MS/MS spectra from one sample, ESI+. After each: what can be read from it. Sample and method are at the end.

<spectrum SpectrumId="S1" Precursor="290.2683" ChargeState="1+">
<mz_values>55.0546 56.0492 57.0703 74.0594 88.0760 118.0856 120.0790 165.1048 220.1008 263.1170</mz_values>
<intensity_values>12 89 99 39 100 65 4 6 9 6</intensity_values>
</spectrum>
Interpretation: The ion is C16H36NO3+. Estimated probability 1.00. Elutes at 1521 s.
Peaks:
- 55.0546 C4H7+
- 56.0492 C3H6N+
- 57.0703 C4H9+
- 74.0594 C3H8NO+
- 88.0760 C4H10NO+
- 118.0856 C5H12NO2+ (C11H24O lost)

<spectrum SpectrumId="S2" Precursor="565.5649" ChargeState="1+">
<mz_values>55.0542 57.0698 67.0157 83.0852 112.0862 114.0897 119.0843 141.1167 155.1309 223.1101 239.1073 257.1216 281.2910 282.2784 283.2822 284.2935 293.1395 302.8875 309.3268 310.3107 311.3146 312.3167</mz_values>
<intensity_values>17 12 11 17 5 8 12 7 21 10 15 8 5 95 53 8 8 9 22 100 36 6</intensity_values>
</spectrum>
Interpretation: The ion is C36H73N2O2+. Estimated probability 1.00. Elutes at 1525 s.
Peaks:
- 55.0542 C4H7+
- 57.0698 C4H9+
- 83.0852 C6H11+
- 282.2784 C18H36NO+
- 284.2935 C18H38NO+
- 309.3268 C20H41N2+
- 310.3107 C20H40NO+

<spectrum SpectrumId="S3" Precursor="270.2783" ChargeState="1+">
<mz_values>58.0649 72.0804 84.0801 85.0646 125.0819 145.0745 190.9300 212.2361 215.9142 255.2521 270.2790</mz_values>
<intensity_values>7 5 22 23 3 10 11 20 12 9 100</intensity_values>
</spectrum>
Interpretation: The ion is C17H36NO+. Estimated probability 0.93. Elutes at 1532 s.
Chance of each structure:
- dodecyl-[(E)-3-hydroxyprop-1-enyl]-dimethylazanium, CCCCCCCCCCCC[N+](C)(C)C=CCO as [M]+, p=0.08
- 3-(4-nonylpiperidin-1-yl)propan-1-ol, CCCCCCCCCC1CCN(CCCO)CC1 as [M+H]+, p=0.04
- other, p=0.88
Peaks:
- 58.0649 C3H8N+
- 72.0804 C4H10N+ (C13H26O lost)
- 84.0801 C5H10N+ (C12H26O lost)
- 85.0646 C5H9O+ (C12H27N lost)
- 212.2361 C14H30N+ (C3H6O lost)
- 270.2790 precursor

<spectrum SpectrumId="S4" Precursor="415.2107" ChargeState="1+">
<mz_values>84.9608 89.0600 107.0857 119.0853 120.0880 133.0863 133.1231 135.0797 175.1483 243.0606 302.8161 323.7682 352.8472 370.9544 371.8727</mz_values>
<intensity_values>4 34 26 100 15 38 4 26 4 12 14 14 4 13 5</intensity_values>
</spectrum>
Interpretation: The ion is C24H31O6+. Estimated probability 0.94. Elutes at 1553 s.
Peaks:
- 107.0857 C8H11+
- 119.0853 C9H11+
- 135.0797 C9H11O+
- 175.1483 C13H19+

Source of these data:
Species: Tolypocladium inflatum
Mass spectrometer: 6545 Q-TOF LC/MS
Preparation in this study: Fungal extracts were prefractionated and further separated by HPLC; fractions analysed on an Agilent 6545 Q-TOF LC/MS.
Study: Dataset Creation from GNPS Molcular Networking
